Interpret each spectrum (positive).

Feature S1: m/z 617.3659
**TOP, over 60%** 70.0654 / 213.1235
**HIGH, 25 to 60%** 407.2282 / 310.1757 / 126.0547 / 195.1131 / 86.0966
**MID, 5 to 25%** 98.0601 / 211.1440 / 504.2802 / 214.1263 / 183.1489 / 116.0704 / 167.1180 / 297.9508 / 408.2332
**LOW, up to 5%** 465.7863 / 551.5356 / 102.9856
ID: C31H49N6O7+; most likely C31H48N6O7 as [M+H]+. No structure assigned. (p = 0.99). tR 3.1 min.
Chance of each structure for C31H48N6O7 [M+H]+: 0.23 CC(C)CC(N)C(=O)N1CCCC1C(=O)N1CCCC1C(=O)N1CCCC1C(=O)N1CCCC1C(=O)N1CCCC1C(=O)O; 0.12 CCC(C)C(N)C(=O)N1CCCC1C(=O)N1CCCC1C(=O)N1CCCC1C(=O)N1CCCC1C(=O)N1CCCC1C(=O)O (in silico); 0.65 something else
Peak formulas, by exact mass: 504.2802 C25H38N5O6+; 407.2282 C20H31N4O5+; 310.1757 C15H24N3O4+; 213.1235 C10H17N2O3+; 211.1440 C11H19N2O2+; 195.1131 C10H15N2O2+; 183.1489 C10H19N2O+; 167.1180 C9H15N2O+; 126.0547 C6H8NO2+; 116.0704 C5H10NO2+; 98.0601 C5H8NO+; 86.0966 C5H12N+; 70.0654 C4H8N+

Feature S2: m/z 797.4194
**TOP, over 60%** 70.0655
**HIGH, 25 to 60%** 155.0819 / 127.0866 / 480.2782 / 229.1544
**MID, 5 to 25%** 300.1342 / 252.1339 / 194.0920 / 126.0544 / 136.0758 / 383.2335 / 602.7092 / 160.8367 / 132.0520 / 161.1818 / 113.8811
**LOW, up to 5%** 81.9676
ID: C39H57N8O10+; most likely C39H56N8O10 as [M+H]+. No structure assigned. Likely class: Polypeptides. (p = 0.94). tR 3.1 min.
Peak formulas, by exact mass: 480.2782 C18H38N7O8+; 383.2335 C23H31N2O3+; 300.1342 C16H18N3O3+; 252.1339 C12H18N3O3+; 229.1544 C11H21N2O3+; 194.0920 C9H12N3O2+; 155.0819 C7H11N2O2+; 136.0758 C8H10NO+; 127.0866 C6H11N2O+; 126.0544 C6H8NO2+; 70.0655 C4H8N+

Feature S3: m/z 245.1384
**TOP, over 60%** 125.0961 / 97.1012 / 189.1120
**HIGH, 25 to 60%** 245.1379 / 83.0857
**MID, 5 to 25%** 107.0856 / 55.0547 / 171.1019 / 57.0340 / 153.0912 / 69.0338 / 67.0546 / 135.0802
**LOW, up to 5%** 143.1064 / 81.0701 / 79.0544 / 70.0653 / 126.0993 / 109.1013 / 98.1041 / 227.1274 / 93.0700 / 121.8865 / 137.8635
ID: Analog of Diethyl 2-methyl-3-oxosuccinate (CCOC(=O)C(=O)C(C)C(=O)OCC); mass difference +42.0470, +C3H6. Ion C12H21O5+, neutral C12H20O5. The formula is firmer than the structure. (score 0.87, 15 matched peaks). tR 3.1 min.
Peak formulas, by exact mass: 245.1379 C12H21O5+ (precursor); 189.1120 C9H17O4+ (loss of C3H4O); 171.1019 C9H15O3+ (loss of C3H6O2); 153.0912 C9H13O2+ (loss of C3H8O3); 135.0802 C9H11O+; 125.0961 C8H13O+; 109.1013 C8H13+; 107.0856 C8H11+; 97.1012 C7H13+; 93.0700 C7H9+; 83.0857 C6H11+; 81.0701 C6H9+; 79.0544 C6H7+; 69.0338 C4H5O+; 67.0546 C5H7+; 57.0340 C3H5O+; 55.0547 C4H7+

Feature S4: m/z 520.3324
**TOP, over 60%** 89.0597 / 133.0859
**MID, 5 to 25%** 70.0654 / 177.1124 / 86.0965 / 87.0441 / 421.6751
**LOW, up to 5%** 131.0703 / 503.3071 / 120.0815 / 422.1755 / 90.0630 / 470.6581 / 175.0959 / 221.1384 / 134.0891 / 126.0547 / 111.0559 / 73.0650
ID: Ion formula C22H50NO12+; adduct and structure open. Likely class: Organooxygen compounds. (p = 0.98). tR 2.9 min.
Peak formulas, by exact mass: 177.1124 C8H17O4+; 133.0859 C6H13O3+; 89.0597 C4H9O2+; 87.0441 C4H7O2+

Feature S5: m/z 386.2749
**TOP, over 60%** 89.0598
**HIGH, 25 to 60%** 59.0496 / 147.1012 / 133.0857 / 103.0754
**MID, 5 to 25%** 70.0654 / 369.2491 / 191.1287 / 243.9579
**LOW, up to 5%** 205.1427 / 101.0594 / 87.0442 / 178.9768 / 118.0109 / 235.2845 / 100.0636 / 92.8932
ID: Ion formula C17H40NO8+; adduct and structure open. Likely class: Organooxygen compounds. (p = 1.00). tR 3.0 min.
Peak formulas, by exact mass: 369.2491 C17H37O8+ (loss of NH3); 205.1427 C10H21O4+; 191.1287 C9H19O4+; 147.1012 C7H15O3+; 133.0857 C6H13O3+; 103.0754 C5H11O2+; 101.0594 C5H9O2+; 89.0598 C4H9O2+; 87.0442 C4H7O2+; 59.0496 C3H7O+

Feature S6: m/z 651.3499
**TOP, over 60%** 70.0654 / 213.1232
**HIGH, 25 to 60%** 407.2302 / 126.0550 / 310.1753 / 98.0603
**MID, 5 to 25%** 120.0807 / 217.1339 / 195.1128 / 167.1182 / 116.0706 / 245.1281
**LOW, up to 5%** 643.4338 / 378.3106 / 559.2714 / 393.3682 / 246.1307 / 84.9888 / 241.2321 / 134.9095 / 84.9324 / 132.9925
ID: C34H47N6O7+; most likely C34H46N6O7 as [M+H]+. No structure assigned. Likely class: Polypeptides. (p = 0.99). tR 3.0 min.
Chance of each structure for C34H46N6O7 [M+H]+: 0.15 NC(Cc1ccccc1)C(=O)N1CCCC1C(=O)N1CCCC1C(=O)N1CCCC1C(=O)N1CCCC1C(=O)N1CCCC1C(=O)O (in silico); 0.85 something else
Peak formulas, by exact mass: 310.1753 C15H24N3O4+; 245.1281 C14H17N2O2+; 217.1339 C13H17N2O+; 213.1232 C10H17N2O3+; 195.1128 C10H15N2O2+; 167.1182 C9H15N2O+; 126.0550 C6H8NO2+; 120.0807 C8H10N+; 116.0706 C5H10NO2+; 98.0603 C5H8NO+; 70.0654 C4H8N+

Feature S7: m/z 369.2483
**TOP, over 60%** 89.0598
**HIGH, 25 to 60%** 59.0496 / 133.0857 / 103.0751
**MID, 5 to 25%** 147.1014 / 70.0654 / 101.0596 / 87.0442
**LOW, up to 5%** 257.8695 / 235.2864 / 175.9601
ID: C17H37O8+; most likely C17H36O8 as [M+H]+. No structure assigned. Likely class: Organooxygen compounds. (p = 0.98). tR 3.1 min.
Peak formulas, by exact mass: 147.1014 C7H15O3+; 133.0857 C6H13O3+; 103.0751 C5H11O2+; 101.0596 C5H9O2+; 89.0598 C4H9O2+; 87.0442 C4H7O2+; 59.0496 C3H7O+

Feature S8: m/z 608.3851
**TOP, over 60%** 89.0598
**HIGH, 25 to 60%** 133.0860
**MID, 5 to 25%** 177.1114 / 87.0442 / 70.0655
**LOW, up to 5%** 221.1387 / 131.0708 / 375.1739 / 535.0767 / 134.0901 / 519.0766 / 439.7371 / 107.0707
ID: Ion formula C26H58NO14+; adduct and structure open. Likely class: Organooxygen compounds. (p = 0.99). tR 3.1 min.
Peak formulas, by exact mass: 177.1114 C8H17O4+; 133.0860 C6H13O3+; 89.0598 C4H9O2+; 87.0442 C4H7O2+

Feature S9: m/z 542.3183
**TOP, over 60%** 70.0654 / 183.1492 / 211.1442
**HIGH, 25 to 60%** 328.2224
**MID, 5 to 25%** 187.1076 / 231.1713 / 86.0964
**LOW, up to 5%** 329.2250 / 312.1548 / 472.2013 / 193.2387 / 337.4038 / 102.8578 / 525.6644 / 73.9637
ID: C25H44N5O8+; most likely C25H43N5O8 as [M+H]+. No structure assigned. Likely class: Polypeptides. (p = 1.00). tR 3.0 min.
Chance of each structure for C25H43N5O8 [M+H]+: 0.14 CC(C)CC(NC(=O)C1CCCN1C(=O)C(NC(=O)C(N)CC(=O)O)C(C)C)C(=O)NC(C(=O)O)C(C)C (in silico); 0.06 CCC(C)C(NC(=O)C1CCCN1C(=O)C(NC(=O)C(N)CC(=O)O)C(C)C)C(=O)NC(C(=O)O)C(C)C (in silico); 0.80 something else
Peak formulas, by exact mass: 328.2224 C16H30N3O4+; 231.1713 C11H23N2O3+; 211.1442 C11H19N2O2+; 187.1076 C8H15N2O3+; 183.1492 C10H19N2O+; 86.0964 C5H12N+; 70.0654 C4H8N+

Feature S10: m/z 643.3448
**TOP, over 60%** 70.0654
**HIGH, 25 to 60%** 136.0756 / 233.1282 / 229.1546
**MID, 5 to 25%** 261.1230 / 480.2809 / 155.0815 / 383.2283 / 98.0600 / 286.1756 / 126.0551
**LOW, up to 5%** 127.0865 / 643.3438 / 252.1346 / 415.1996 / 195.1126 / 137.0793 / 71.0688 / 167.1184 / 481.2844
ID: C32H47N6O8+; most likely C32H46N6O8 as [M+H]+. No structure assigned. Likely class: Polypeptides. (p = 1.00). tR 2.9 min.
Chance of each structure for C32H46N6O8 [M+H]+: 0.09 CCC(C)C(NC(=O)C1CCCN1C(=O)CNC(=O)C1CCCN1C(=O)C1CCCN1C(=O)C(N)Cc1ccc(O)cc1)C(=O)O (in silico); 0.07 CC(C)CC(NC(=O)C1CCCN1C(=O)CNC(=O)C1CCCN1C(=O)C1CCCN1C(=O)C(N)Cc1ccc(O)cc1)C(=O)O (in silico); 0.84 something else
Peak formulas, by exact mass: 643.3438 C32H47N6O8+ (precursor); 480.2809 C23H38N5O6+; 383.2283 C18H31N4O5+; 286.1756 C13H24N3O4+; 261.1230 C14H17N2O3+; 233.1282 C13H17N2O2+; 229.1546 C11H21N2O3+; 155.0815 C7H11N2O2+; 136.0756 C8H10NO+; 127.0865 C6H11N2O+; 126.0551 C6H8NO2+; 98.0600 C5H8NO+; 70.0654 C4H8N+

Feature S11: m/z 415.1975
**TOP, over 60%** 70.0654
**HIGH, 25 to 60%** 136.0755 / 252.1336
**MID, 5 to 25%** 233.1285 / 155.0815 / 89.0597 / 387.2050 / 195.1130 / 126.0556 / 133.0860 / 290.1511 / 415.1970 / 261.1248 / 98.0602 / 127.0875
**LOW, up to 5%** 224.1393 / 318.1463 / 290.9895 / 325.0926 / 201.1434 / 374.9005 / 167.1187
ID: C21H27N4O5+; most likely C21H26N4O5 as [M+H]+. No structure assigned. Likely class: Carboxylic acids and derivatives. (p = 1.00). tR 2.9 min.
Chance of each structure for C21H26N4O5 [M+H]+: 0.17 O=C1NCC(=O)N2CCCC2C(=O)N2CCCC2C(=O)NC1Cc1ccc(O)cc1 (in silico); 0.05 O=C1CNC(=O)C2CCCN2C(=O)C2CCCN2C(=O)C(Cc2ccc(O)cc2)N1 (in silico); 0.03 O=C1NC(Cc2ccc(O)cc2)C(=O)N2CCCC2C(=O)NCC(=O)N2CCCC12 (in silico); 0.75 something else
Peak formulas, by exact mass: 415.1970 C21H27N4O5+ (precursor); 252.1336 C12H18N3O3+; 233.1285 C13H17N2O2+; 224.1393 C11H18N3O2+; 195.1130 C10H15N2O2+; 155.0815 C7H11N2O2+; 136.0755 C8H10NO+; 127.0875 C6H11N2O+; 126.0556 C6H8NO2+; 98.0602 C5H8NO+; 70.0654 C4H8N+

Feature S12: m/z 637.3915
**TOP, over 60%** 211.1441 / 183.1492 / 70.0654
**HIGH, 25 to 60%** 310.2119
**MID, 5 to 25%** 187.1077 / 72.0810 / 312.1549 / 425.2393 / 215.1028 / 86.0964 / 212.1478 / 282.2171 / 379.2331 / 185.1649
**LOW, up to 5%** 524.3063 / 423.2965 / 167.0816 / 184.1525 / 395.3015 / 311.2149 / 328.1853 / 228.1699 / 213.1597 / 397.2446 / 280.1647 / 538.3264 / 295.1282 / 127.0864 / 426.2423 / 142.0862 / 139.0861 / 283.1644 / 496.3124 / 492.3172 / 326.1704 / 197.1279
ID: C31H53N6O8+; most likely C31H52N6O8 as [M+H]+. No structure assigned. (p = 0.99). tR 3.2 min.
Peak formulas, by exact mass: 524.3063 C25H42N5O7+; 425.2393 C20H33N4O6+; 312.1549 C14H22N3O5+; 310.2119 C16H28N3O3+; 282.2171 C15H28N3O2+; 215.1028 C9H15N2O4+; 211.1441 C11H19N2O2+; 187.1077 C8H15N2O3+; 185.1649 C10H21N2O+; 183.1492 C10H19N2O+; 167.0816 C8H11N2O2+; 86.0964 C5H12N+; 72.0810 C4H10N+; 70.0654 C4H8N+

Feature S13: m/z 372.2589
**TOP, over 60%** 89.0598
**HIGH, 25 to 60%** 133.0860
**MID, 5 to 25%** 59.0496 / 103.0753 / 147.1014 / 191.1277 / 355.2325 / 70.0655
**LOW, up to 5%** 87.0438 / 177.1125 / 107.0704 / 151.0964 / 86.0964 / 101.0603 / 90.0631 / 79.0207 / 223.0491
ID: C16H38NO8+; most likely C16H34O8 as [M+NH4]+. No structure assigned. Likely class: Organooxygen compounds. (p = 1.00). tR 2.8 min.
Chance of each structure for C16H34O8 [M+NH4]+: 0.08 COCCOCCOCCOCCOCCOCCOCCOC; 0.06 CC(O)COC(C)COCCOCCOCCOCCOCCO (in silico); 0.04 OCCCOCCOCCOCCOCCOCCOCCCO; 0.82 something else
Peak formulas, by exact mass: 355.2325 C16H35O8+ (loss of NH3); 191.1277 C9H19O4+; 147.1014 C7H15O3+; 133.0860 C6H13O3+; 103.0753 C5H11O2+; 89.0598 C4H9O2+; 87.0438 C4H7O2+; 59.0496 C3H7O+

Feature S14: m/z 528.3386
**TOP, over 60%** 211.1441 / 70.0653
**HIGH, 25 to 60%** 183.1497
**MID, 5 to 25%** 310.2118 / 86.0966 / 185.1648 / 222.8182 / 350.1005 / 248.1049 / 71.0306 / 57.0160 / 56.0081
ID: C25H46N5O7+; most likely C25H45N5O7 as [M+H]+. No structure assigned. Likely class: Polypeptides. (p = 0.97). tR 2.9 min.
Peak formulas, by exact mass: 310.2118 C16H28N3O3+; 211.1441 C11H19N2O2+; 185.1648 C10H21N2O+; 183.1497 C10H19N2O+; 86.0966 C5H12N+; 70.0653 C4H8N+

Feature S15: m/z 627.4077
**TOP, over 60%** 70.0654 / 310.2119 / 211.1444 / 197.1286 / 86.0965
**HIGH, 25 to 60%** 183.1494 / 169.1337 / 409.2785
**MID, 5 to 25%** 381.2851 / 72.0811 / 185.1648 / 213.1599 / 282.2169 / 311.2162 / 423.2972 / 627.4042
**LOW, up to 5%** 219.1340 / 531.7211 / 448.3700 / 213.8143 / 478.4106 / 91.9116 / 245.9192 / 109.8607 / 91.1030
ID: C30H55N6O8+; most likely C30H54N6O8 as [M+H]+. No structure assigned. (p = 1.00). tR 3.1 min.
Peak formulas, by exact mass: 627.4042 C30H55N6O8+ (precursor); 478.4106 C27H52N5O2+; 423.2972 C22H39N4O4+; 310.2119 C16H28N3O3+; 282.2169 C15H28N3O2+; 219.1340 C9H19N2O4+; 213.1599 C11H21N2O2+; 211.1444 C11H19N2O2+; 197.1286 C10H17N2O2+; 185.1648 C10H21N2O+; 183.1494 C10H19N2O+; 169.1337 C9H17N2O+; 86.0965 C5H12N+; 72.0811 C4H10N+; 70.0654 C4H8N+

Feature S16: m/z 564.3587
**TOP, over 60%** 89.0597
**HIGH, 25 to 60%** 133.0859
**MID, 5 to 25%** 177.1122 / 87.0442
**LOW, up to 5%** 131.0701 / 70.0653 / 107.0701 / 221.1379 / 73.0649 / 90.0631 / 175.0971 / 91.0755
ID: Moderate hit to dodecaethylene glycol, OCCOCCOCCOCCOCCOCCOCCOCCOCCOCCOCCOCCO; C24H50O13 as [M+NH4]+. The formula is firmer than the structure. Class: Organooxygen compounds. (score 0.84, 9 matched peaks). tR 3.0 min.
Peak formulas, by exact mass: 221.1379 C10H21O5+; 177.1122 C8H17O4+; 175.0971 C8H15O4+; 133.0859 C6H13O3+; 131.0701 C6H11O3+; 91.0755 C4H11O2+; 89.0597 C4H9O2+; 87.0442 C4H7O2+; 73.0649 C4H9O+

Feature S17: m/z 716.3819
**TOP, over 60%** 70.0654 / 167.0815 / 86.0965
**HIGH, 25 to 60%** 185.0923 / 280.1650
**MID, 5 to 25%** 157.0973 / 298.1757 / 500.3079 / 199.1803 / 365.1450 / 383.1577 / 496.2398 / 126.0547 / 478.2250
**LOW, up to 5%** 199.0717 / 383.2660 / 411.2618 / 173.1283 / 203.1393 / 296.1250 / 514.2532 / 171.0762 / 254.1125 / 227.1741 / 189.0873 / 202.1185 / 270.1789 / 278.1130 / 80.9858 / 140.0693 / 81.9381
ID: C31H54N7O12+; most likely C31H53N7O12 as [M+H]+. No structure assigned. Likely class: Polypeptides. (p = 0.98). tR 2.8 min.
Peak formulas, by exact mass: 478.2250 C17H32N7O9+; 383.2660 C19H35N4O4+; 298.1757 C14H24N3O4+; 280.1650 C14H22N3O3+; 203.1393 C9H19N2O3+; 199.1803 C11H23N2O+; 199.0717 C8H11N2O4+; 185.0923 C8H13N2O3+; 173.1283 C8H17N2O2+; 167.0815 C8H11N2O2+; 157.0973 C7H13N2O2+; 126.0547 C6H8NO2+; 86.0965 C5H12N+; 70.0654 C4H8N+

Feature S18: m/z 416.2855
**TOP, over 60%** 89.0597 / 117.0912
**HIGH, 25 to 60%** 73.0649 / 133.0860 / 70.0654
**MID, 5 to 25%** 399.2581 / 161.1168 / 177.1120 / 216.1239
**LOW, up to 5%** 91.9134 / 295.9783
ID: Ion formula C18H42NO9+; adduct and structure open. Likely class: Organooxygen compounds. (p = 1.00). tR 3.1 min.
Peak formulas, by exact mass: 399.2581 C18H39O9+ (loss of NH3); 216.1239 C10H18NO4+; 177.1120 C8H17O4+; 161.1168 C8H17O3+; 133.0860 C6H13O3+; 117.0912 C6H13O2+; 89.0597 C4H9O2+; 73.0649 C4H9O+

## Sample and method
Organism: Homo sapiens
Instrument: Q Exactive
Study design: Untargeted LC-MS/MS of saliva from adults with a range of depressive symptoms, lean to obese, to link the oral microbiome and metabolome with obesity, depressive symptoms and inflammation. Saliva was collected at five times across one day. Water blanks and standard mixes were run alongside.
Time: 19:00 h
Material: saliva
Extract: 80% methanol
Project: SEED - Saliva Dataset
